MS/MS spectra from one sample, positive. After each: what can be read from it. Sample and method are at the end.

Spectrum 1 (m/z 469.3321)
119.087=61
147.118=64 (C11H15+)
175.150=88 (C13H19+)
187.150=92 (C14H19+)
189.165=260 (C14H21+)
217.160=140 (C15H21O+)
233.156=110 (C15H21O2+)
235.170=96 (C15H23O2+)
271.207=92 (C19H27O+)
317.214=57 (C20H29O3+)
405.316=80
423.327=354 (C29H43O2+ (loss of CH2O2))
424.332=94
469.332=999 (C30H45O4+ precursor)
Best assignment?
The ion is C30H45O4+. Class: Prenol lipids. tR 7.5 min.

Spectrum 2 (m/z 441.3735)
95.087=605 (C7H11+)
107.086=557 (C8H11+)
109.102=768 (C8H13+)
121.103=755 (C9H13+)
135.118=999 (C10H15+)
147.118=624 (C11H15+)
149.133=853 (C11H17+)
161.134=773 (C12H17+)
163.149=749 (C12H19+)
175.148=560
189.165=772 (C14H21+)
191.181=845 (C14H23+)
201.163=551
203.180=885 (C15H23+)
Identity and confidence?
The ion is C30H49O2+. Class: Prenol lipids. tR 7.6 min.

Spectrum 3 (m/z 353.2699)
81.071=566 (C6H9+)
93.072=376
95.088=532
107.088=439
109.102=442 (C8H13+)
121.104=341
131.086=270 (C10H11+)
133.102=401 (C10H13+)
135.118=507 (C10H15+)
147.117=304 (C11H15+)
149.133=355 (C11H17+)
159.119=381
173.135=302
261.222=999 (C18H29O+ (loss of C3H8O3))
Annotation?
Lipid MG 18:3 (C21H36O4, [M+H]+); chains and positions are not fixed. tR 7.7 min.

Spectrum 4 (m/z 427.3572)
135.118=369 (C10H15+)
147.119=246
149.133=300 (C11H17+)
163.150=252 (C12H19+)
187.148=250 (C14H19+)
189.165=490 (C14H21+)
201.165=215 (C15H21+)
205.159=999 (C14H21O+)
207.175=529
215.180=227 (C16H23+)
229.194=226
255.212=292 (C19H27+)
409.346=400
427.356=402 (C29H47O2+ precursor)
Annotation?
The ion is C29H47O2+. Class: Prenol lipids. tR 7.9 min.

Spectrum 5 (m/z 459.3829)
133.103=139 (C10H13+)
135.118=235 (C10H15+)
149.134=130 (C11H17+)
163.149=125 (C12H19+)
175.150=136 (C13H19+)
189.165=342 (C14H21+)
191.182=130
201.166=224 (C15H21+)
207.177=456 (C14H23O+)
219.175=999 (C15H23O+)
220.178=220
441.373=752
442.377=245
456.356=437
What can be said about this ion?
Likely formula C30H50O3 ([M+H]+, ion C30H51O3+). Class: Prenol lipids. tR 7.9 min.

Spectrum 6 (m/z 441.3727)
95.087=539 (C7H11+)
107.087=519 (C8H11+)
121.102=651 (C9H13+)
133.102=635 (C10H13+)
135.118=936 (C10H15+)
147.118=594 (C11H15+)
161.133=559 (C12H17+)
163.149=736 (C12H19+)
175.149=749 (C13H19+)
189.164=750 (C14H21+)
191.181=999 (C14H23+)
201.165=557 (C15H21+)
203.180=607 (C15H23+)
423.363=879
Best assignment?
The ion is C30H49O2+. tR 8.0 min.

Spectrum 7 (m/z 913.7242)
163.149=59 (C12H19+)
189.165=61 (C14H21+)
191.181=558 (C14H23+)
192.184=92
203.180=266 (C15H23+)
205.196=62 (C15H25+)
249.186=301 (C16H25O2+)
250.189=52
393.353=90 (C29H45+)
411.363=511 (C29H47O+)
412.367=160
439.358=999 (C30H47O2+)
440.361=364
441.364=53
Identity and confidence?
The ion is C60H97O6+. tR 8.4 min.

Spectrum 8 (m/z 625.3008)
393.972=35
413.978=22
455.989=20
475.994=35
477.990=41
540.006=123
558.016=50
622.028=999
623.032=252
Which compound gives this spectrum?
Unknown. tR 8.4 min.

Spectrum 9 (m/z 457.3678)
95.087=325
107.087=261 (C8H11+)
121.101=299 (C9H13+)
135.117=393 (C10H15+)
149.135=274
163.149=757 (C12H19+)
175.150=343
177.165=295 (C13H21+)
189.165=819 (C14H21+)
191.181=509 (C14H23+)
203.180=740 (C15H23+)
231.211=307
411.363=999 (C29H47O+ (loss of CH2O2))
412.368=348
What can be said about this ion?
Likely formula C30H48O3 ([M+H]+, ion C30H49O3+). Class: Prenol lipids. tR 8.4 min.
Possible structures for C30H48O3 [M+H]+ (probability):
  0.30 Oleanolic acid, CC1(C)CCC2(C(=O)O)CCC3(C)C(=CCC4C5(C)CCC(O)C(C)(C)C5CCC43C)C2C1
  0.15 Ursolic acid, CC1CCC2(C(=O)O)CCC3(C)C(=CCC4C5(C)CCC(O)C(C)(C)C5CCC43C)C2C1C
  0.08 CC(C)=C1CCC2(C(=O)O)CCC3(C)C(CCC4C5(C)CCC(O)C(C)(C)C5CCC43C)C12
  0.04 28-oxoallobetulin, CC1(C)CCC23CCC4(C)C(CCC5C6(C)CCC(O)C(C)(C)C6CCC54C)C2C1OC3=O
  0.03 Maprounic acid, CC1(C)CCC2(C(=O)O)CC=C3C(C)(CCC4C3(C)CCC3C(C)(C)C(O)CCC43C)C2C1
  0.40 something else

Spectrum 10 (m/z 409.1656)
189.165=27
299.055=38
323.056=175 (C18H11O6+ (loss of C6H14))
324.061=46
325.110=38
335.093=71 (C20H15O5+ (loss of C4H10O))
338.080=69
339.085=27
351.087=28
353.103=999 (C20H17O6+ (loss of C4H8))
354.106=241
355.112=35
391.300=43
409.165=333 (C24H25O6+ precursor)
Which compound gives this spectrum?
Likely formula C24H24O6 ([M+H]+, ion C24H25O6+). Class: Benzopyrans. tR 8.5 min.
Possible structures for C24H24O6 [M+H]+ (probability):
  0.40 9-Hydroxycalabaxanthone, COc1c(O)cc2oc3cc4c(c(O)c3c(=O)c2c1CC=C(C)C)C=CC(C)(C)O4
  0.07 COc1cc(O)c2c(=O)c3c4c(c(O)cc3oc2c1CC=C(C)C)OC(C)(C)C=C4
  0.04 Garcimangosone B, COc1cc2oc3cc4c(c(O)c3c(=O)c2c2c1OC(C)(C)CC2)C=CC(C)(C)O4
  0.49 something else

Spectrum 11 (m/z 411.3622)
95.087=229 (C7H11+)
121.102=253 (C9H13+)
133.102=369 (C10H13+)
135.118=359 (C10H15+)
147.117=315 (C11H15+)
149.133=211 (C11H17+)
161.133=328 (C12H17+)
163.150=492 (C12H19+)
175.149=812 (C13H19+)
177.165=203 (C13H21+)
189.164=629 (C14H21+)
191.180=311 (C14H23+)
203.180=999 (C15H23+)
393.354=221 (C29H45+ (loss of H2O))
Which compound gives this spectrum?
Likely formula C29H46O ([M+H]+, ion C29H47O+). Class: Prenol lipids. tR 8.7 min.
Possible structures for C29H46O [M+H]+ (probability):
  0.25 CC1(C)CCC2CCC3(C)C(=CCC4C5(C)CCC(=O)C(C)(C)C5CCC43C)C2C1
  0.03 CC1CCC2(C)CCC3(C)C(=CCC4C5(C)CCC(=O)C(C)C5CCC43C)C2C1C
  0.72 something else

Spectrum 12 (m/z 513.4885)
71.088=51
83.087=49
85.103=102
95.087=147 (C7H11+)
97.102=46 (C7H13+)
103.077=60 (C5H11O2+)
109.103=122 (C8H13+)
123.117=73 (C9H15+)
239.238=425 (C16H31O+)
240.241=80
257.248=999 (C16H33O2+)
258.252=172
275.259=204 (C16H35O3+)
276.262=41
Annotation?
The ion is C32H65O4+. Class: Fatty Acyls. tR 8.9 min.

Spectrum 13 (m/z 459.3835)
133.101=112 (C10H13+)
135.117=160 (C10H15+)
147.118=115 (C11H15+)
159.117=105
189.164=212 (C14H21+)
201.164=127 (C15H21+)
203.180=155 (C15H23+)
207.175=143 (C14H23O+)
215.180=182 (C16H23+)
331.263=297
345.279=250
423.361=139
441.373=999 (C30H49O2+ (loss of H2O))
442.379=315
Identity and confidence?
Likely formula C30H50O3 ([M+H]+, ion C30H51O3+). tR 9.2 min.

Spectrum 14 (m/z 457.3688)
109.102=226 (C8H13+)
119.087=266 (C9H11+)
135.118=262 (C10H15+)
145.103=212 (C11H13+)
147.116=238
149.133=204 (C11H17+)
159.119=269
187.151=249
189.165=893 (C14H21+)
207.176=999 (C14H23O+)
215.181=375 (C16H23+)
421.346=205
439.358=268 (C30H47O2+ (loss of H2O))
457.368=311 (C30H49O3+ precursor)
What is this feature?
Level 3: related to the [M+H-H2O]+ ion of Protopanaxatriol, CC(C)=CCCC(C)(O)C1CCC2(C)C1C(O)CC1C3(C)CCC(O)C(C)(C)C3C(O)CC12C, with -H2 (-2.0157 Da). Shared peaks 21, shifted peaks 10. That gives C30H49O3+. The link is tentative. tR 9.2 min.

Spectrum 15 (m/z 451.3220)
131.088=33
145.102=79 (C11H13+)
175.149=114 (C13H19+)
213.164=37
221.154=35
293.227=279 (C22H29+)
294.231=70
311.237=32
339.233=999 (C23H31O2+)
340.236=264
341.240=32
405.313=34
433.311=47 (C30H41O2+ (loss of H2O))
451.321=102 (C30H43O3+ precursor)
What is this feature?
Best ion formula, uncertain: C30H43O3+. tR 9.2 min.

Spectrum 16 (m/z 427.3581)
109.103=92 (C8H13+)
121.102=112 (C9H13+)
135.118=196 (C10H15+)
149.097=104 (C10H13O+)
175.149=108 (C13H19+)
177.165=249 (C13H21+)
189.165=98 (C14H21+)
191.181=107 (C14H23+)
201.165=93 (C15H21+)
219.176=207 (C15H23O+)
273.222=424 (C19H29O+)
409.348=121 (C29H45O+ (loss of H2O))
425.340=103
427.358=999 (C29H47O2+ precursor)
Identity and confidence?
Likely formula C29H46O2 ([M+H]+, ion C29H47O2+). Class: Prenol lipids. tR 9.3 min.

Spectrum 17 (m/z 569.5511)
71.088=80
81.071=49 (C6H9+)
85.102=110 (C6H13+)
95.087=143 (C7H11+)
97.102=66 (C7H13+)
109.102=175 (C8H13+)
123.118=107 (C9H15+)
137.134=61 (C10H17+)
249.259=58 (C18H33+)
267.270=403 (C18H35O+)
268.273=70
285.280=999 (C18H37O2+)
286.283=168
303.292=168 (C18H39O3+)
Annotation?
The ion is C36H73O4+. tR 9.5 min.

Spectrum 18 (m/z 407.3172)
93.071=61 (C7H9+)
105.072=59
107.087=182 (C8H11+)
121.066=84 (C8H9O+)
121.101=44 (C9H13+)
125.062=61
133.102=632 (C10H13+)
134.107=65
135.118=186 (C10H15+)
137.061=45 (C8H9O2+)
161.098=486 (C11H13O+)
162.100=47
179.108=999 (C11H15O2+)
180.110=110
What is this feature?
Likely formula C25H42O4 ([M+H]+, ion C25H43O4+). tR 9.6 min.
Possible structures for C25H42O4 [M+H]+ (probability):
  0.21 CCCCCCCCCCCCCC(=O)OC1CC(C)(C)C2=CC(=O)OC2(C)C1 (in silico)
  0.79 something else

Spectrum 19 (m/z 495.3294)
181.082=23
211.061=21
225.073=24
253.068=21
263.124=21
271.080=362 (C10H16NaO7+)
272.083=31
327.142=25
337.200=112 (C17H30NaO5+)
338.205=27
383.205=933 (C18H32NaO7+)
384.208=177
385.210=38
495.329=999
Best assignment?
Likely formula C26H48O7 ([M+Na]+, ion C26H48NaO7+). tR 9.6 min.
Possible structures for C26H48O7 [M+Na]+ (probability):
  0.30 CCCCOC(=O)CC(O)(CC(=O)OCC(CC)CCCC)C(=O)OCC(CC)CCCC
  0.20 CCCCOC(=O)C(O)(CC(=O)OCC(CC)CCCC)CC(=O)OCC(CC)CCCC
  0.05 CCCCCCCCOC(=O)CC(O)(CC(=O)OCCCC)C(=O)OCCCCCCCC
  0.45 something else

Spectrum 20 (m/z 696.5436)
121.103=124
245.227=117 (C18H29+)
250.253=134
262.255=999 (C18H32N+)
263.256=203
280.264=116 (C18H34NO+)
387.118=97
516.478=150
517.476=101
575.505=207 (C37H67O4+)
597.485=163
637.315=206
693.503=214
696.546=99 (C40H74NO8+ precursor)
What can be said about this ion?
The ion is C40H74NO8+. Class: Sphingolipids. tR 10.0 min.

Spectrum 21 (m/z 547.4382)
145.029=258 (C9H5O2+)
146.035=31
149.059=23
177.055=999 (C10H9O3+)
178.059=121
545.399=23
What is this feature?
The ion is C34H59O5+. Class: Cinnamic acids and derivatives. tR 10.6 min.

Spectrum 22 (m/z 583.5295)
121.103=124 (C9H13+)
125.097=126 (C8H13O+)
135.118=202 (C10H15+)
139.113=173 (C9H15O+)
149.133=199 (C11H17+)
153.128=174 (C10H17O+)
163.149=155 (C12H19+)
167.144=143 (C11H19O+)
181.160=120 (C12H21O+)
247.243=534 (C18H31+)
265.253=999 (C18H33O+)
266.257=229
283.264=371 (C18H35O2+)
299.259=156 (C18H35O3+)
Best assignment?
Likely formula C36H70O5 ([M+H]+, ion C36H71O5+). Class: Fatty Acyls. tR 10.9 min.
Possible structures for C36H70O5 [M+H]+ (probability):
  0.13 12-(12-hydroxyoctadecanoyloxy)octadecanoic acid, CCCCCCC(O)CCCCCCCCCCC(=O)OC(CCCCCC)CCCCCCCCCCC(=O)O
  0.06 12-(7-hydroxyoctadecanoyloxy)octadecanoic acid, CCCCCCCCCCCC(O)CCCCCC(=O)OC(CCCCCC)CCCCCCCCCCC(=O)O
  0.81 something else

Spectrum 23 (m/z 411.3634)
95.086=85 (C7H11+)
97.066=90 (C6H9O+)
135.118=114 (C10H15+)
145.104=48
149.096=58 (C10H13O+)
149.135=69
161.098=100 (C11H13O+)
163.114=95
163.152=69
171.121=58
175.113=128 (C12H15O+)
177.164=67
275.274=98 (C20H35+)
411.363=999 (C29H47O+ precursor)
Identity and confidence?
The ion is C29H47O+. Class: Steroids and steroid derivatives. tR 11.1 min.
Possible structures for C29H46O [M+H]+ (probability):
  0.36 Stigmasta-4,6-dien-3-one, CCC(CCC(C)C1CCC2C3C=CC4=CC(=O)CCC4(C)C3CCC12C)C(C)C
  0.06 Stigmasta-3,5-dien-7-one, CCC(CCC(C)C1CCC2C3C(=O)C=C4C=CCCC4(C)C3CCC12C)C(C)C
  0.58 something else

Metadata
Source given for the study: food metagenome
MS platform: maXis
Run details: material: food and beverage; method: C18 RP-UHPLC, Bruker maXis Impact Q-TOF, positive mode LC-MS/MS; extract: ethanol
Dataset: Global Foodomics dataset 3500
Repository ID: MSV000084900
